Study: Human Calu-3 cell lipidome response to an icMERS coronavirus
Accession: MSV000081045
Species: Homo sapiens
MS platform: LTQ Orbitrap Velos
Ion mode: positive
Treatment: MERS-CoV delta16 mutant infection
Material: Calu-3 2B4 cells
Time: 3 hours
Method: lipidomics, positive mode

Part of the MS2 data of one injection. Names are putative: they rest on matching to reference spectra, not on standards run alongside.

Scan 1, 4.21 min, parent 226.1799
226.180[100] [C13H24NO2+ (precursor)]
208.169[57] [C13H22NO+]
180.175[49] [C12H22N+]
163.148[30] [C12H19+]
198.185[22] [C12H24NO+]
181.159[16] [C12H21O+]
209.153[8] [C13H21O2+]
173.132[7] [C13H17+]
95.085[6] [C7H11+]
121.101[5] [C9H13+]
97.101[5] [C7H13+]
107.085[4] [C8H11+]
124.112[4] [C8H14N+]
114.091[3] [C6H12NO+]
111.080[3] [C7H11O+]
190.159[3] [C13H20N+]
138.128[2]
125.096[2]
135.117[2]
167.154[2]
191.142[2]
128.107[2]
The ion is C13H24NO2+. (p = 1.00)

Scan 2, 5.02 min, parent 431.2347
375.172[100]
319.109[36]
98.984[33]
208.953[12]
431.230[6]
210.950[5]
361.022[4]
Unassigned.

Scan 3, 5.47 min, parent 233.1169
233.117[100] [C14H17O3+ (precursor)]
187.111[64] [C13H15O+]
215.106[33] [C14H15O2+]
111.044[27] [C6H7O2+]
205.122[26] [C13H17O2+]
149.060[19] [C9H9O2+]
123.080[6] [C8H11O+]
135.080[6] [C9H11O+]
191.106[6] [C12H15O2+]
216.138[4]
159.080[4] [C11H11O+]
177.091[3] [C11H13O2+]
175.075[3] [C11H11O2+]
189.126[3]
95.049[2]
175.112[2]
215.142[2]
173.097[2]
Likely formula C14H16O3 ([M+H]+, ion C14H17O3+). (p = 0.70)

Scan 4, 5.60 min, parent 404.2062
91.054[100] [C7H7+]
147.065[67] [C6H11O4+]
386.233[37]
129.054[20] [C6H9O3+]
107.049[17] [C7H7O+]
105.033[15] [C7H5O+]
253.107[10] [C13H17O5+]
359.149[9] [C20H23O6+]
99.045[6] [C5H7O2+]
111.044[6] [C6H7O2+]
346.911[5]
206.788[5]
100.881[5]
357.212[5]
The ion is C22H30NO6+. (p = 0.94)

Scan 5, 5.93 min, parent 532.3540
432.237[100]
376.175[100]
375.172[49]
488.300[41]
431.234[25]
No confident match or formula.

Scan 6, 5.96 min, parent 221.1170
99.044[100] [C5H7O2+]
221.117[15] [C13H17O3+ (precursor)]
203.107[10] [C13H15O2+]
175.112[9] [C12H15O+]
147.080[6] [C10H11O+]
175.075[5] [C11H11O2+]
161.096[4] [C11H13O+]
149.059[4]
133.064[3]
Likely formula C13H16O3 ([M+H]+, ion C13H17O3+). (p = 0.97).
Possible structures for C13H16O3 [M+H]+ (probability): 0.10 5-(4-ethoxyphenyl)-5-methyloxolan-2-one, CCOc1ccc(C2(C)CCC(=O)O2)cc1; 0.04 1-(4-ethoxyphenyl)pentane-1,4-dione, CCOc1ccc(C(=O)CCC(C)=O)cc1; 0.86 not listed

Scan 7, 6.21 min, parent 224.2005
224.201[100] [C14H26NO+ (precursor)]
207.174[54] [C14H23O+]
189.164[53] [C14H21+]
109.101[14] [C8H13+]
165.163[13] [C12H21+]
95.085[12] [C7H11+]
123.117[11] [C9H15+]
165.054[9]
208.032[7]
133.101[7]
105.033[7]
119.085[6] [C9H11+]
147.117[6] [C11H15+]
184.889[6]
166.957[6]
121.101[5] [C9H13+]
114.091[5] [C6H12NO+]
107.085[4] [C8H11+]
163.148[4] [C12H19+]
206.127[4]
161.132[4] [C12H17+]
106.036[4]
The ion is C14H26NO+. (p = 0.99)

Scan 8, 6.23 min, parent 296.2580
279.232[100] [C18H31O2+]
261.221[31] [C18H29O+]
135.117[24] [C10H15+]
233.226[24] [C17H29+]
109.101[23] [C8H13+]
296.258[20] [C18H34NO2+ (precursor)]
95.085[19] [C7H11+]
243.211[18] [C18H27+]
279.196[18]
153.127[15] [C10H17O+]
121.101[14] [C9H13+]
149.132[13] [C11H17+]
123.117[13] [C9H15+]
127.111[11] [C8H15O+]
251.201[11] [C16H27O2+]
137.132[9] [C10H17+]
251.237[9] [C17H31O+]
133.101[9] [C10H13+]
167.143[9] [C11H19O+]
107.085[7] [C8H11+]
147.117[7] [C11H15+]
93.069[6] [C7H9+]
The ion is C18H34NO2+. (p = 1.00)

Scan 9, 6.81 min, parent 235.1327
113.059[100] [C6H9O2+]
235.133[24] [C14H19O3+ (precursor)]
128.953[13]
167.070[6] [C9H11O3+]
179.106[6] [C11H15O2+]
217.123[6] [C14H17O2+]
175.112[5] [C12H15O+]
189.127[5] [C13H17O+]
95.049[4] [C6H7O+]
149.060[4]
135.080[4]
161.096[3]
The ion is C14H19O3+. (p = 0.99)

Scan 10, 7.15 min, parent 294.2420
277.216[100] [C18H29O2+]
294.242[47] [C18H32NO2+ (precursor)]
179.143[9] [C12H19O+]
259.205[7] [C18H27O+]
170.118[5] [C9H16NO2+]
165.127[5] [C11H17O+]
151.111[4] [C10H15O+]
135.117[4]
241.194[4]
249.221[3]
The ion is C18H32NO2+. (p = 1.00)

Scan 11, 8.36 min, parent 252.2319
252.232[100] [C16H30NO+ (precursor)]
235.206[73] [C16H27O+]
217.195[69] [C16H25+]
109.101[13] [C8H13+]
95.085[12] [C7H11+]
135.117[11] [C10H15+]
151.148[10] [C11H19+]
161.132[10]
137.133[9] [C10H17+]
147.117[9]
193.195[8] [C14H25+]
123.117[8] [C9H15+]
133.101[8] [C10H13+]
121.101[8] [C9H13+]
156.138[6] [C9H18NO+]
119.085[5] [C9H11+]
114.091[5] [C6H12NO+]
128.107[5] [C7H14NO+]
100.075[5] [C5H10NO+]
142.123[5] [C8H16NO+]
220.113[5]
153.128[5] [C10H17O+]
The ion is C16H30NO+. Likely class: Fatty Acyls. (p = 0.98)

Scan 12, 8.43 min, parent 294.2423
277.216[100] [C18H29O2+]
179.143[43] [C12H19O+]
294.243[31] [C18H32NO2+ (precursor)]
127.112[10] [C8H15O+]
168.138[9] [C10H18NO+]
151.112[9] [C10H15O+]
259.205[8] [C18H27O+]
249.221[7] [C17H29O+]
133.101[7] [C10H13+]
231.211[7] [C17H27+]
165.127[6] [C11H17O+]
167.143[6] [C11H19O+]
193.159[5] [C13H21O+]
109.101[5] [C8H13+]
137.060[4]
147.117[3]
156.102[3]
139.075[3]
276.232[3]
The ion is C18H32NO2+. (p = 1.00)

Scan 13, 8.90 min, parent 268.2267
251.200[100] [C16H27O2+]
136.062[79]
268.227[29] [C16H30NO2+ (precursor)]
233.190[27] [C16H25O+]
113.096[25] [C7H13O+]
121.101[17] [C9H13+]
135.117[16] [C10H15+]
95.085[13] [C7H11+]
125.096[13] [C8H13O+]
215.179[13] [C16H23+]
205.195[13] [C15H25+]
109.101[10] [C8H13+]
153.127[10] [C10H17O+]
223.205[10] [C15H27O+]
99.080[9] [C6H11O+]
119.085[8] [C9H11+]
128.953[8]
167.143[7] [C11H19O+]
155.107[7] [C9H15O2+]
123.116[7] [C9H15+]
141.091[6] [C8H13O2+]
149.132[6] [C11H17+]
The ion is C16H30NO2+. (p = 0.99)

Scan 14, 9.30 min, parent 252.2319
252.232[100] [C16H30NO+ (precursor)]
235.205[63] [C16H27O+]
217.195[57] [C16H25+]
220.112[15]
95.085[12] [C7H11+]
137.132[10] [C10H17+]
109.101[9] [C8H13+]
151.148[9] [C11H19+]
123.117[9] [C9H15+]
193.195[8] [C14H25+]
135.117[8] [C10H15+]
161.132[7]
133.101[7] [C10H13+]
147.117[7]
121.101[6] [C9H13+]
117.070[6] [C9H9+]
114.091[5] [C6H12NO+]
128.107[5] [C7H14NO+]
191.179[5] [C14H23+]
142.123[4] [C8H16NO+]
119.085[4] [C9H11+]
97.101[4] [C7H13+]
The ion is C16H30NO+. Likely class: Fatty Acyls. (p = 0.98)

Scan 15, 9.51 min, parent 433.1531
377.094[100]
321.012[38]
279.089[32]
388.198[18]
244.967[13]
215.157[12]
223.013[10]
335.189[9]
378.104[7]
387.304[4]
Unassigned.

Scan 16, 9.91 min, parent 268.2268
251.201[100] [C16H27O2+]
136.062[87]
125.096[37] [C8H13O+]
233.190[35] [C16H25O+]
268.227[34] [C16H30NO2+ (precursor)]
205.195[34] [C15H25+]
109.101[20] [C8H13+]
121.101[19] [C9H13+]
215.179[18] [C16H23+]
135.117[18] [C10H15+]
95.085[15] [C7H11+]
123.117[14] [C9H15+]
223.206[14] [C15H27O+]
149.133[12] [C11H17+]
128.953[10]
97.101[9] [C7H13+]
107.086[9] [C8H11+]
139.112[6] [C9H15O+]
191.179[5] [C14H23+]
153.091[5] [C9H13O2+]
135.080[5] [C9H11O+]
155.106[5] [C9H15O2+]
The ion is C16H30NO2+. (p = 0.99)

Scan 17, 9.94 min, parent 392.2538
308.196[100] [C16H26N3O3+]
374.243[42] [C21H32N3O3+]
392.254[19] [C21H34N3O4+ (precursor)]
207.113[6] [C11H15N2O2+]
Likely formula C21H33N3O4 ([M+H]+, ion C21H34N3O4+). Likely class: Benzene and substituted derivatives. (p = 0.99).
Possible structures for C21H33N3O4 [M+H]+ (probability): 0.04 CC(C)(C)C(=O)Nc1cc(NC(=O)C(C)(C)C)c(O)c(NC(=O)C(C)(C)C)c1 (in silico); 0.04 CC(C)CC(=O)Nc1cc(NC(=O)CC(C)C)c(O)c(NC(=O)CC(C)C)c1 (in silico); 0.03 CCCCC(=O)Nc1cc(NC(=O)CCCC)c(O)c(NC(=O)CCCC)c1 (in silico); 0.89 not listed

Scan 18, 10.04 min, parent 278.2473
278.247[100] [C18H32NO+ (precursor)]
261.221[88] [C18H29O+]
243.211[40] [C18H27+]
95.085[13] [C7H11+]
163.148[13] [C12H19+]
123.117[12] [C9H15+]
109.101[12] [C8H13+]
149.132[10] [C11H17+]
177.164[9] [C13H21+]
137.132[9] [C10H17+]
135.117[7] [C10H15+]
173.132[7]
121.101[6] [C9H13+]
151.148[5] [C11H19+]
187.148[5]
233.226[5] [C17H29+]
147.117[5] [C11H15+]
161.132[4] [C12H17+]
159.117[4]
107.085[4] [C8H11+]
128.107[4] [C7H14NO+]
222.121[3]
The ion is C18H32NO+. (p = 0.99)

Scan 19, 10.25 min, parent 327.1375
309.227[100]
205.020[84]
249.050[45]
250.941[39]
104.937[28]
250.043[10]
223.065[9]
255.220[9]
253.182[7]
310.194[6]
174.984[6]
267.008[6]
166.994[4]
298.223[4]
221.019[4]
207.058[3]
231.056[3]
Not annotated.

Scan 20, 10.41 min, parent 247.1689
247.169[100] [C16H23O2+ (precursor)]
191.106[28] [C12H15O2+]
229.158[11] [C16H21O+]
149.096[11] [C10H13O+]
135.117[9] [C10H15+]
149.059[8] [C9H9O2+]
151.075[7] [C9H11O2+]
163.111[7] [C11H15O+]
189.127[6] [C13H17O+]
135.080[6] [C9H11O+]
177.090[6] [C11H13O2+]
219.174[6] [C15H23O+]
201.127[5] [C14H17O+]
121.101[5] [C9H13+]
206.977[5]
149.132[5] [C11H17+]
187.112[4] [C13H15O+]
191.144[4] [C13H19O+]
147.080[4] [C10H11O+]
175.112[4] [C12H15O+]
219.138[4] [C14H19O2+]
163.074[3] [C10H11O2+]
The ion is C16H23O2+. (p = 0.99).
Possible structures (probability): 0.06 CC1=CC2C3=C(CCCC3=O)OC(C)(C)C2CC1 as [M+H]+; 0.04 CC(C)=CCCC1(C)C=CC2=C(CCCC2=O)O1 as [M+H]+; 0.03 dinor-OPDA, CCC=CCC1C(=O)C=CC1CCCCCC(=O)O as [M+H-H2O]+; 0.87 not listed

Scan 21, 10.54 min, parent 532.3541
375.172[100] [C21H28O4P+]
431.234[84] [C25H36O4P+]
487.297[29] [C29H44O4P+]
532.355[6] [C31H51NO4P+ (precursor)]
319.109[4]
Ion C31H51NO4P+; neutral C31H50NO4P, RDBE 8; structure open.

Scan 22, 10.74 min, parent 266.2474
266.247[100] [C17H32NO+ (precursor)]
249.221[59] [C17H29O+]
231.211[43] [C17H27+]
224.979[24]
223.978[9]
109.101[8] [C8H13+]
95.085[8] [C7H11+]
165.164[8] [C12H21+]
151.148[6] [C11H19+]
135.117[5] [C10H15+]
147.117[5]
123.117[5] [C9H15+]
133.101[5] [C10H13+]
161.132[5]
114.091[5] [C6H12NO+]
137.132[4] [C10H17+]
149.133[4] [C11H17+]
121.101[4] [C9H13+]
156.138[4] [C9H18NO+]
128.107[3] [C7H14NO+]
207.211[3] [C15H27+]
175.148[3]
The ion is C17H32NO+. (p = 0.96)

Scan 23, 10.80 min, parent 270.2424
253.216[100] [C16H29O2+]
270.242[81] [C16H32NO2+ (precursor)]
217.195[59] [C16H25+]
225.221[47] [C15H29O+]
235.205[45] [C16H27O+]
97.101[26] [C7H13+]
127.112[25] [C8H15O+]
95.085[23] [C7H11+]
109.101[20] [C8H13+]
121.101[20] [C9H13+]
99.080[19] [C6H11O+]
111.117[19] [C8H15+]
123.117[18] [C9H15+]
207.211[17] [C15H27+]
137.132[16] [C10H17+]
151.148[14] [C11H19+]
161.132[13]
147.117[13] [C11H15+]
135.117[12] [C10H15+]
133.101[11] [C10H13+]
165.127[11]
153.127[11] [C10H17O+]
The ion is C16H32NO2+. (p = 0.99)

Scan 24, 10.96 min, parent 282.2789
282.279[100] [C18H36NO+ (precursor)]
247.242[36] [C18H31+]
265.252[31] [C18H33O+]
97.101[13] [C7H13+]
135.117[11] [C10H15+]
149.132[10] [C11H17+]
114.091[10] [C6H12NO+]
111.117[10] [C8H15+]
95.085[9] [C7H11+]
128.107[9] [C7H14NO+]
121.101[8] [C9H13+]
163.148[8]
109.101[7] [C8H13+]
139.112[6] [C9H15O+]
142.123[6] [C8H16NO+]
100.075[6] [C5H10NO+]
156.138[6] [C9H18NO+]
123.117[5] [C9H15+]
177.164[5]
111.080[5] [C7H11O+]
125.096[5] [C8H13O+]
170.154[4] [C10H20NO+]
C18H35NO, seen as [M+H]+: FA 18:1 amide. Belongs to fatty acid amide.

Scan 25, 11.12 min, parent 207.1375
207.138[100] [C13H19O2+ (precursor)]
129.070[16] [C10H9+]
179.106[7] [C11H15O2+]
164.930[4]
91.054[3] [C7H7+]
151.075[3] [C9H11O2+]
165.113[2]
179.086[2]
178.077[1]
161.096[1] [C11H13O+]
135.080[1] [C9H11O+]
123.044[1] [C7H7O2+]
147.080[1] [C10H11O+]
165.091[1] [C10H13O2+]
189.127[1] [C13H17O+]
109.101[1]
149.096[1]
95.085[1]
The ion is C13H19O2+. (p = 0.99)
